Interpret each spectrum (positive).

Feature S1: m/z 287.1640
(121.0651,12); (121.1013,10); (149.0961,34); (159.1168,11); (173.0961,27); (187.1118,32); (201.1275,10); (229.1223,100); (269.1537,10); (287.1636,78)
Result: Ion formula C18H23O3+; adduct and structure open. Confidence 1.00. Elutes at 9.5 min.
Peak formulas, by exact mass: 121.0651 C8H9O+; 149.0961 C10H13O+; 159.1168 C12H15+; 173.0961 C12H13O+; 187.1118 C13H15O+; 201.1275 C14H17O+ loss of C4H6O2; 229.1223 C15H17O2+ loss of C3H6O; 269.1537 C18H21O2+ loss of H2O; 287.1636 C18H23O3+ precursor

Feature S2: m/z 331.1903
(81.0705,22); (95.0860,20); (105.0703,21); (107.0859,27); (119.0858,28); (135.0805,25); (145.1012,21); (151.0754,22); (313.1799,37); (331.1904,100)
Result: Ion formula C20H27O4+; adduct and structure open. Confidence 1.00. Elutes at 9.4 min.
Peak formulas, by exact mass: 81.0705 C6H9+; 95.0860 C7H11+; 105.0703 C8H9+; 107.0859 C8H11+; 119.0858 C9H11+; 135.0805 C9H11O+; 151.0754 C9H11O2+; 313.1799 C20H25O3+ loss of H2O; 331.1904 C20H27O4+ precursor

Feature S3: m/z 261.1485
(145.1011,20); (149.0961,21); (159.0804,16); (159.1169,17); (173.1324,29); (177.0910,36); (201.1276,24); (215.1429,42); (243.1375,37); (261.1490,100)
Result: Ion formula C16H21O3+; adduct and structure open. Confidence 1.00. Elutes at 8.9 min.
Peak formulas, by exact mass: 149.0961 C10H13O+; 159.0804 C11H11O+; 159.1169 C12H15+; 173.1324 C13H17+ loss of C3H4O3; 177.0910 C11H13O2+ loss of C5H8O; 201.1276 C14H17O+ loss of C2H4O2; 215.1429 C15H19O+ loss of CH2O2; 261.1490 C16H21O3+ precursor

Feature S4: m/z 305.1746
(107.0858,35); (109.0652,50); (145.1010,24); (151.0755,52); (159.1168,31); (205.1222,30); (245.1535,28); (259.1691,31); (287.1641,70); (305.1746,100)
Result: Level 3: related to the [M+H]+ ion of parthenolide, C=C1C(=O)OC2C1CCC(C)=CCCC1(C)OC21, with +C3H4O (+56.0262 Da). Likely C18H24O4, observed as [M+H]+. The scaffold is a hypothesis. Elutes at 8.8 min.
Peak formulas, by exact mass: 107.0858 C8H11+; 109.0652 C7H9O+; 151.0755 C9H11O2+; 159.1168 C12H15+; 245.1535 C16H21O2+ loss of C2H4O2; 259.1691 C17H23O2+ loss of CH2O2; 287.1641 C18H23O3+ loss of H2O; 305.1746 C18H25O4+ precursor

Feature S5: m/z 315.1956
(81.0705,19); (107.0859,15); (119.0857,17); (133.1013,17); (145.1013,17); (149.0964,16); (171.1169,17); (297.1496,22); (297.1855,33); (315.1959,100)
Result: Ion formula C20H27O3+; adduct and structure open. Confidence 1.00. Elutes at 9.4 min.
Peak formulas, by exact mass: 81.0705 C6H9+; 107.0859 C8H11+; 119.0857 C9H11+; 149.0964 C10H13O+; 171.1169 C13H15+; 297.1855 C20H25O2+ loss of H2O; 315.1959 C20H27O3+ precursor

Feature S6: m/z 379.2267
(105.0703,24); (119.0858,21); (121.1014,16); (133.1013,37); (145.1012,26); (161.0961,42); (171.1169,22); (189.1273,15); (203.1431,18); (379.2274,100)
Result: Ion formula C25H31O3+; adduct and structure open. Confidence 0.93. Elutes at 9.4 min.
Peak formulas, by exact mass: 105.0703 C8H9+; 119.0858 C9H11+; 161.0961 C11H13O+; 171.1169 C13H15+; 189.1273 C13H17O+; 203.1431 C14H19O+; 379.2274 C25H31O3+ precursor

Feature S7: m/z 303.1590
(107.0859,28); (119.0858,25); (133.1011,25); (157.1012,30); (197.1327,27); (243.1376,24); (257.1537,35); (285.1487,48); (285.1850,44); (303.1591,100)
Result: Ion formula C18H23O4+; adduct and structure open. Confidence 0.99. Elutes at 8.9 min.
Peak formulas, by exact mass: 107.0859 C8H11+; 119.0858 C9H11+; 157.1012 C12H13+; 197.1327 C15H17+; 257.1537 C17H21O2+ loss of CH2O2; 285.1487 C18H21O3+ loss of H2O; 303.1591 C18H23O4+ precursor

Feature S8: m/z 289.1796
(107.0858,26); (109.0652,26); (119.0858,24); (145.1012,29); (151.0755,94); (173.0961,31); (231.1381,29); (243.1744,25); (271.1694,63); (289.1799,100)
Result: Ion formula C18H25O3+; adduct and structure open. Confidence 1.00. Elutes at 8.9 min.
Peak formulas, by exact mass: 107.0858 C8H11+; 109.0652 C7H9O+; 119.0858 C9H11+; 151.0755 C9H11O2+; 173.0961 C12H13O+; 231.1381 C15H19O2+ loss of C3H6O; 243.1744 C17H23O+ loss of CH2O2; 271.1694 C18H23O2+ loss of H2O; 289.1799 C18H25O3+ precursor

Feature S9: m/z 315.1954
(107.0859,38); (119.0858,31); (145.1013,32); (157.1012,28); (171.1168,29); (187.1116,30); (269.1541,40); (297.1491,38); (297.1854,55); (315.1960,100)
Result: Ion formula C20H27O3+; adduct and structure open. Confidence 1.00. Elutes at 9.0 min.
Peak formulas, by exact mass: 107.0859 C8H11+; 119.0858 C9H11+; 157.1012 C12H13+; 171.1168 C13H15+; 187.1116 C13H15O+; 269.1541 C18H21O2+ loss of C2H6O; 297.1854 C20H25O2+ loss of H2O; 315.1960 C20H27O3+ precursor

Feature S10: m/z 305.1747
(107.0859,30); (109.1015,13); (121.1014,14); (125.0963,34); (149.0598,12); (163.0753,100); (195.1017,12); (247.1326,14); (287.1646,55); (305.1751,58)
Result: Ion formula C18H25O4+; adduct and structure open. Confidence 1.00. Elutes at 9.1 min.
Peak formulas, by exact mass: 107.0859 C8H11+; 109.1015 C8H13+; 125.0963 C8H13O+; 149.0598 C9H9O2+; 163.0753 C10H11O2+; 195.1017 C11H15O3+; 247.1326 C15H19O3+ loss of C3H6O; 287.1646 C18H23O3+ loss of H2O; 305.1751 C18H25O4+ precursor

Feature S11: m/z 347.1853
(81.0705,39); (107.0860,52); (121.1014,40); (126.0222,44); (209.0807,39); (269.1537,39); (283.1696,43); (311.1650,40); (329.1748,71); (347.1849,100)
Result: Ion formula C20H27O5+; adduct and structure open. Confidence 1.00. Elutes at 8.8 min.
Peak formulas, by exact mass: 81.0705 C6H9+; 107.0860 C8H11+; 209.0807 C11H13O4+; 269.1537 C18H21O2+ loss of C2H6O3; 283.1696 C19H23O2+ loss of CH2O2 + H2O; 311.1650 C20H23O3+ loss of 2 H2O; 329.1748 C20H25O4+ loss of H2O; 347.1849 C20H27O5+ precursor

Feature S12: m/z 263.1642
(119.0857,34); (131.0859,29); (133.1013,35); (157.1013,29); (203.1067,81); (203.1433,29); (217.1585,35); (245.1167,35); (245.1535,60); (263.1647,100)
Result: Ion formula C16H23O3+; adduct and structure open. Confidence 1.00. Elutes at 9.0 min.
Peak formulas, by exact mass: 119.0857 C9H11+; 131.0859 C10H11+; 157.1013 C12H13+; 203.1067 C13H15O2+ loss of C3H8O; 203.1433 C14H19O+ loss of C2H4O2; 217.1585 C15H21O+ loss of CH2O2; 245.1535 C16H21O2+ loss of H2O; 263.1647 C16H23O3+ precursor

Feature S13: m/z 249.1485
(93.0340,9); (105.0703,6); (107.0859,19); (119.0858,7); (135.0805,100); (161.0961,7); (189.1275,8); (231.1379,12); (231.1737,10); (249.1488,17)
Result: Ion formula C15H21O3+; adduct and structure open. Confidence 1.00. Elutes at 9.1 min.
Peak formulas, by exact mass: 93.0340 C6H5O+; 105.0703 C8H9+; 107.0859 C8H11+; 119.0858 C9H11+; 135.0805 C9H11O+; 161.0961 C11H13O+ loss of C4H8O2; 189.1275 C13H17O+ loss of C2H4O2; 231.1379 C15H19O2+ loss of H2O; 249.1488 C15H21O3+ precursor

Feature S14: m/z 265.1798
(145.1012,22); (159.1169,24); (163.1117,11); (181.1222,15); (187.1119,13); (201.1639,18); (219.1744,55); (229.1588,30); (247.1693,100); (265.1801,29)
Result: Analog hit: parthenolide | C=C1C(=O)OC2C1CCC(C)=CCCC1(C)OC21 | [M+H]+ | delta +16.0313 | +CH4. That gives C16H24O3 ([M+H]+). The formula is firmer than the structure. Elutes at 9.4 min.
Peak formulas, by exact mass: 159.1169 C12H15+; 163.1117 C11H15O+; 187.1119 C13H15O+ loss of C3H10O2; 201.1639 C15H21+ loss of CH2O2 + H2O; 219.1744 C15H23O+ loss of CH2O2; 229.1588 C16H21O+ loss of 2 H2O; 247.1693 C16H23O2+ loss of H2O; 265.1801 C16H25O3+ precursor

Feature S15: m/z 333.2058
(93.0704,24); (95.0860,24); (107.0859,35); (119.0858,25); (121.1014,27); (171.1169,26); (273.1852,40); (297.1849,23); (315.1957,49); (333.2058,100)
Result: Ion formula C20H29O4+; adduct and structure open. Confidence 1.00. Elutes at 9.0 min.
Peak formulas, by exact mass: 93.0704 C7H9+; 95.0860 C7H11+; 107.0859 C8H11+; 119.0858 C9H11+; 171.1169 C13H15+; 273.1852 C18H25O2+ loss of C2H4O2; 297.1849 C20H25O2+ loss of 2 H2O; 315.1957 C20H27O3+ loss of H2O; 333.2058 C20H29O4+ precursor

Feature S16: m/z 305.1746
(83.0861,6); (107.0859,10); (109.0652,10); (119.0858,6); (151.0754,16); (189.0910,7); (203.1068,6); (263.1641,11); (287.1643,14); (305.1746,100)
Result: Ion formula C18H25O4+; adduct and structure open. Confidence 1.00. Elutes at 9.1 min.
Peak formulas, by exact mass: 83.0861 C6H11+; 107.0859 C8H11+; 109.0652 C7H9O+; 119.0858 C9H11+; 151.0754 C9H11O2+; 189.0910 C12H13O2+; 203.1068 C13H15O2+; 263.1641 C16H23O3+ loss of C2H2O; 287.1643 C18H23O3+ loss of H2O; 305.1746 C18H25O4+ precursor

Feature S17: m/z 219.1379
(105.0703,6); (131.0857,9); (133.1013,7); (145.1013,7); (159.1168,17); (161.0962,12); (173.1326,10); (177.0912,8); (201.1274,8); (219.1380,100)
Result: Ion formula C14H19O2+; adduct and structure open. Confidence 1.00. Elutes at 9.5 min.
Peak formulas, by exact mass: 105.0703 C8H9+; 131.0857 C10H11+ loss of C4H8O2; 159.1168 C12H15+ loss of C2H4O2; 161.0962 C11H13O+ loss of C3H6O; 173.1326 C13H17+ loss of CH2O2; 177.0912 C11H13O2+ loss of C3H6; 201.1274 C14H17O+ loss of H2O; 219.1380 C14H19O2+ precursor

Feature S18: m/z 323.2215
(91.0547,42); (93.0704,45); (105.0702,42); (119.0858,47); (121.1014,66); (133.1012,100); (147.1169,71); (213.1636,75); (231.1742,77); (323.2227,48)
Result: Ion formula C19H31O4+; adduct and structure open. Confidence 1.00. Elutes at 9.2 min.
Peak formulas, by exact mass: 91.0547 C7H7+; 93.0704 C7H9+; 105.0702 C8H9+; 119.0858 C9H11+; 147.1169 C11H15+; 213.1636 C16H21+; 231.1742 C16H23O+ loss of C3H8O3; 323.2227 C19H31O4+ precursor

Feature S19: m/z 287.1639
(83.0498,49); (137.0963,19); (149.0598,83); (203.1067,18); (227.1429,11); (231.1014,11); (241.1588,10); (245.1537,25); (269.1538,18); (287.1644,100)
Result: Ion formula C18H23O3+; adduct and structure open. Confidence 1.00. Elutes at 9.2 min.
Peak formulas, by exact mass: 83.0498 C5H7O+; 137.0963 C9H13O+; 149.0598 C9H9O2+; 203.1067 C13H15O2+ loss of C5H8O; 227.1429 C16H19O+ loss of C2H4O2; 231.1014 C14H15O3+ loss of C4H8; 241.1588 C17H21O+ loss of CH2O2; 245.1537 C16H21O2+ loss of C2H2O; 269.1538 C18H21O2+ loss of H2O; 287.1644 C18H23O3+ precursor

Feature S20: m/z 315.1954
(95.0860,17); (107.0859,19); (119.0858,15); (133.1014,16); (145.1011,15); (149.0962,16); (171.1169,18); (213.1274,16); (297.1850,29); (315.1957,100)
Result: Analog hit: FA 20:5;O | [M+H-H2O]+ | delta +13.9793 | +O -H2. Ion formula C20H27O3+. The formula is firmer than the structure. Elutes at 9.6 min.
Peak formulas, by exact mass: 95.0860 C7H11+; 107.0859 C8H11+; 119.0858 C9H11+; 149.0962 C10H13O+; 171.1169 C13H15+; 213.1274 C15H17O+; 297.1850 C20H25O2+ loss of H2O; 315.1957 C20H27O3+ precursor

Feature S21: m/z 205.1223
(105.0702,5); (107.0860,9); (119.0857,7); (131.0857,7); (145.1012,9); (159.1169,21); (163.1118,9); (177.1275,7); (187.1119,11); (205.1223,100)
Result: Ion formula C13H17O2+; adduct and structure open. Confidence 1.00. Elutes at 9.4 min.
Peak formulas, by exact mass: 105.0702 C8H9+; 107.0860 C8H11+ loss of C5H6O2; 119.0857 C9H11+ loss of C4H6O2; 131.0857 C10H11+ loss of C3H6O2; 159.1169 C12H15+ loss of CH2O2; 163.1118 C11H15O+ loss of C2H2O; 177.1275 C12H17O+ loss of CO; 187.1119 C13H15O+ loss of H2O; 205.1223 C13H17O2+ precursor

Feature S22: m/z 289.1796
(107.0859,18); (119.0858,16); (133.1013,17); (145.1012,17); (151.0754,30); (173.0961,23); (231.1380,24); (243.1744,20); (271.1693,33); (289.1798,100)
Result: Ion formula C18H25O3+; adduct and structure open. Confidence 1.00. Elutes at 9.6 min.
Candidates for C18H24O3 [M+H]+, with the chance of each: CC(=O)C=CC=C(C)C=CC1=C(C)C(=O)C(O)CC1(C)C 0.11; none of these 0.89
Peak formulas, by exact mass: 107.0859 C8H11+; 119.0858 C9H11+; 151.0754 C9H11O2+; 173.0961 C12H13O+; 231.1380 C15H19O2+ loss of C3H6O; 243.1744 C17H23O+ loss of CH2O2; 271.1693 C18H23O2+ loss of H2O; 289.1798 C18H25O3+ precursor

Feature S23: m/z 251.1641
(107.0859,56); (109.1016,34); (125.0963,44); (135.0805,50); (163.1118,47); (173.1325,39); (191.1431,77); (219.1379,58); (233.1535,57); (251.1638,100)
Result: Ion formula C15H23O3+; adduct and structure open. Confidence 1.00. Elutes at 9.4 min.
Peak formulas, by exact mass: 107.0859 C8H11+; 109.1016 C8H13+; 125.0963 C8H13O+; 135.0805 C9H11O+; 163.1118 C11H15O+ loss of C4H8O2; 173.1325 C13H17+ loss of C2H6O3; 191.1431 C13H19O+ loss of C2H4O2; 219.1379 C14H19O2+ loss of CH4O; 233.1535 C15H21O2+ loss of H2O; 251.1638 C15H23O3+ precursor

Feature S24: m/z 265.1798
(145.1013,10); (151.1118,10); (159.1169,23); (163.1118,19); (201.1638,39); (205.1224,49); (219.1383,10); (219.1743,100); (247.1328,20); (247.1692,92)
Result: Level 3: related to the [M+H]+ ion of parthenolide, C=C1C(=O)OC2C1CCC(C)=CCCC1(C)OC21, with +CH4 (+16.0313 Da). Ion C16H25O3+, neutral C16H24O3. The link is tentative. Elutes at 9.1 min.
Peak formulas, by exact mass: 159.1169 C12H15+; 163.1118 C11H15O+; 201.1638 C15H21+ loss of CH2O2 + H2O; 205.1224 C13H17O2+ loss of C3H8O; 219.1383 C14H19O2+ loss of C2H6O; 219.1743 C15H23O+ loss of CH2O2; 247.1692 C16H23O2+ loss of H2O

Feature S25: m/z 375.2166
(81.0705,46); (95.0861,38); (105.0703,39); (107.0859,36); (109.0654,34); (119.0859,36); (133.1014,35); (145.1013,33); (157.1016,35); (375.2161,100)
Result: Ion formula C22H31O5+; adduct and structure open. Confidence 1.00. Elutes at 9.0 min.
Peak formulas, by exact mass: 81.0705 C6H9+; 95.0861 C7H11+; 105.0703 C8H9+; 107.0859 C8H11+; 109.0654 C7H9O+; 119.0859 C9H11+; 157.1016 C12H13+; 375.2161 C22H31O5+ precursor

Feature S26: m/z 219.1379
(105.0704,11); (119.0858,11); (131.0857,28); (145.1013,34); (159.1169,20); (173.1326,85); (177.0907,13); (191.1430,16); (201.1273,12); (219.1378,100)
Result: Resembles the [M+H-H2O]+ spectrum of parthenolide (C=C1C(=O)OC2C1CCC(C)=CCCC1(C)OC21, m/z 231.1380); the precursor differs by -C. Ion formula C14H19O2+. The scaffold is a hypothesis. Elutes at 9.6 min.
Peak formulas, by exact mass: 105.0704 C8H9+; 119.0858 C9H11+; 131.0857 C10H11+ loss of C4H8O2; 159.1169 C12H15+ loss of C2H4O2; 173.1326 C13H17+ loss of CH2O2; 177.0907 C11H13O2+ loss of C3H6; 191.1430 C13H19O+ loss of CO; 201.1273 C14H17O+ loss of H2O; 219.1378 C14H19O2+ precursor

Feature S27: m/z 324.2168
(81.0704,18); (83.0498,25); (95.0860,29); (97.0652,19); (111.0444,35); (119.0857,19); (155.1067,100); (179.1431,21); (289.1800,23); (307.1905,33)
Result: Ion formula C18H30NO4+; adduct and structure open. Confidence 1.00. Elutes at 9.0 min.
Peak formulas, by exact mass: 81.0704 C6H9+; 83.0498 C5H7O+; 95.0860 C7H11+; 97.0652 C6H9O+; 111.0444 C6H7O2+; 119.0857 C9H11+; 155.1067 C9H15O2+; 179.1431 C12H19O+; 289.1800 C18H25O3+ loss of H2O + NH3; 307.1905 C18H27O4+ loss of NH3

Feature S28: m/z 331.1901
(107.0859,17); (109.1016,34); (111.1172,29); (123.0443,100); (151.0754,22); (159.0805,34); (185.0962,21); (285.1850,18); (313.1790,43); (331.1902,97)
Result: Ion formula C20H27O4+; adduct and structure open. Confidence 1.00. Elutes at 8.9 min.
Peak formulas, by exact mass: 107.0859 C8H11+; 109.1016 C8H13+; 111.1172 C8H15+; 123.0443 C7H7O2+; 151.0754 C9H11O2+; 159.0805 C11H11O+; 185.0962 C13H13O+; 285.1850 C19H25O2+ loss of CH2O2; 331.1902 C20H27O4+ precursor

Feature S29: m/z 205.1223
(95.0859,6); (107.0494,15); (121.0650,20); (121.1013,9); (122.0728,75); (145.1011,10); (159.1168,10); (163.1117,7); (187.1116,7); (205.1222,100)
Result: Ion formula C13H17O2+; adduct and structure open. Confidence 1.00. Elutes at 9.0 min.
Peak formulas, by exact mass: 95.0859 C7H11+; 107.0494 C7H7O+ loss of C6H10O; 121.0650 C8H9O+ loss of C5H8O; 122.0728 C8H10O+•; 159.1168 C12H15+ loss of CH2O2; 163.1117 C11H15O+ loss of C2H2O; 187.1116 C13H15O+ loss of H2O; 205.1222 C13H17O2+ precursor

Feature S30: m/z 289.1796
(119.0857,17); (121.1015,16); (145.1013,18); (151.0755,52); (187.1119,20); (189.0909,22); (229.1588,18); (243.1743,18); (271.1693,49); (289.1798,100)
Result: Ion formula C18H25O3+; adduct and structure open. Confidence 1.00. Elutes at 9.1 min.
Peak formulas, by exact mass: 119.0857 C9H11+; 151.0755 C9H11O2+; 187.1119 C13H15O+; 189.0909 C12H13O2+; 229.1588 C16H21O+ loss of C2H4O2; 243.1743 C17H23O+ loss of CH2O2; 271.1693 C18H23O2+ loss of H2O; 289.1798 C18H25O3+ precursor

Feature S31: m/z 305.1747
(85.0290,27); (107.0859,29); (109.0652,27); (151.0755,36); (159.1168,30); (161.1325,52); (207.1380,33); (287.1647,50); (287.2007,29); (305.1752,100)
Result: Ion formula C18H25O4+; adduct and structure open. Confidence 1.00. Elutes at 8.9 min.
Peak formulas, by exact mass: 85.0290 C4H5O2+; 107.0859 C8H11+; 109.0652 C7H9O+; 151.0755 C9H11O2+; 159.1168 C12H15+; 161.1325 C12H17+; 207.1380 C13H19O2+ loss of C5H6O2; 287.1647 C18H23O3+ loss of H2O; 305.1752 C18H25O4+ precursor

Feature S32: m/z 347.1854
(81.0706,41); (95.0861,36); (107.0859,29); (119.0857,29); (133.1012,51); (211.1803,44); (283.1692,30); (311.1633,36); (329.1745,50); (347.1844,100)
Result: Ion formula C20H27O5+; adduct and structure open. Confidence 1.00. Elutes at 8.9 min.
Peak formulas, by exact mass: 81.0706 C6H9+; 95.0861 C7H11+; 107.0859 C8H11+; 119.0857 C9H11+; 283.1692 C19H23O2+ loss of CH2O2 + H2O; 347.1844 C20H27O5+ precursor

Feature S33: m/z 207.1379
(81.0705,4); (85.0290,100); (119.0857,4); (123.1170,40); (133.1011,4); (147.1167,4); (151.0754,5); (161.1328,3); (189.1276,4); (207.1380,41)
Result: Ion formula C13H19O2+; adduct and structure open. Confidence 1.00. Elutes at 9.1 min.
Peak formulas, by exact mass: 81.0705 C6H9+; 85.0290 C4H5O2+; 119.0857 C9H11+ loss of C4H8O2; 123.1170 C9H15+ loss of C4H4O2; 147.1167 C11H15+ loss of C2H4O2; 151.0754 C9H11O2+ loss of C4H8; 207.1380 C13H19O2+ precursor

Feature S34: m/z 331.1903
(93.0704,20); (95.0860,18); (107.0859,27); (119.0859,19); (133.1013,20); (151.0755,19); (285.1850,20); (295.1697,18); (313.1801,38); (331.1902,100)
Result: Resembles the [M+H-H2O]+ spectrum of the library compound (CC1(C(=O)O)CCCC2(C)C1CCC13CC(CCC21)C1(CO)OC31, m/z 317.2111); the precursor differs by +O -H2. Ion formula C20H27O4+. The link is tentative. Elutes at 9.0 min.
Peak formulas, by exact mass: 93.0704 C7H9+; 95.0860 C7H11+; 107.0859 C8H11+; 119.0859 C9H11+; 285.1850 C19H25O2+ loss of CH2O2; 295.1697 C20H23O2+ loss of 2 H2O; 313.1801 C20H25O3+ loss of H2O; 331.1902 C20H27O4+ precursor

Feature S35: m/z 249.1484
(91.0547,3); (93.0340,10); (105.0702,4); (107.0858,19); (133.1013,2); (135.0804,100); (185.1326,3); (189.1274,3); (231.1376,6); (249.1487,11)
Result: Ion formula C15H21O3+; adduct and structure open. Likely class: Prenol lipids. Confidence 1.00. Elutes at 8.8 min.
Peak formulas, by exact mass: 93.0340 C6H5O+; 105.0702 C8H9+; 107.0858 C8H11+; 135.0804 C9H11O+; 249.1487 C15H21O3+ precursor

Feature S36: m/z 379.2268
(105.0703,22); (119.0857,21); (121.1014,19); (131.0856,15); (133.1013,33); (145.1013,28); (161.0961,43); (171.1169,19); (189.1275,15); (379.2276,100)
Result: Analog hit: 4-Androsten-11beta-ol-3,17-dione | CC12CC(O)C3C(CCC4=CC(=O)CCC43C)C1CCC2=O | [M+H]+ | delta +76.0313 | +C6H4. That gives C25H30O3 ([M+H]+). The formula is firmer than the structure. Elutes at 9.6 min.
Peak formulas, by exact mass: 105.0703 C8H9+; 119.0857 C9H11+; 131.0856 C10H11+; 161.0961 C11H13O+; 171.1169 C13H15+; 189.1275 C13H17O+; 379.2276 C25H31O3+ precursor

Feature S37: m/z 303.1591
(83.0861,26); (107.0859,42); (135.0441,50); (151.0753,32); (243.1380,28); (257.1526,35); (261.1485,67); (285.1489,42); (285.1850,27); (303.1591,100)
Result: Ion formula C18H23O4+; adduct and structure open. Confidence 0.99. Elutes at 9.0 min.
Peak formulas, by exact mass: 83.0861 C6H11+; 107.0859 C8H11+; 135.0441 C8H7O2+; 151.0753 C9H11O2+; 243.1380 C16H19O2+ loss of C2H4O2; 261.1485 C16H21O3+ loss of C2H2O; 285.1489 C18H21O3+ loss of H2O; 303.1591 C18H23O4+ precursor

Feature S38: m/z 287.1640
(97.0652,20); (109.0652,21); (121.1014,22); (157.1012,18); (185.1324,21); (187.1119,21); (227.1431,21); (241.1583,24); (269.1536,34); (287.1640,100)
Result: Ion formula C18H23O3+; adduct and structure open. Confidence 1.00. Elutes at 9.1 min.
Peak formulas, by exact mass: 97.0652 C6H9O+; 109.0652 C7H9O+; 157.1012 C12H13+; 185.1324 C14H17+; 187.1119 C13H15O+; 227.1431 C16H19O+ loss of C2H4O2; 269.1536 C18H21O2+ loss of H2O; 287.1640 C18H23O3+ precursor

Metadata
Source given for the study: environmental samples
Acquired on: Q Exactive
Preparation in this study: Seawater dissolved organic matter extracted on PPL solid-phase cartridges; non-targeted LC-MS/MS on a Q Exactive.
Extract: PPL solid-phase extraction
Material: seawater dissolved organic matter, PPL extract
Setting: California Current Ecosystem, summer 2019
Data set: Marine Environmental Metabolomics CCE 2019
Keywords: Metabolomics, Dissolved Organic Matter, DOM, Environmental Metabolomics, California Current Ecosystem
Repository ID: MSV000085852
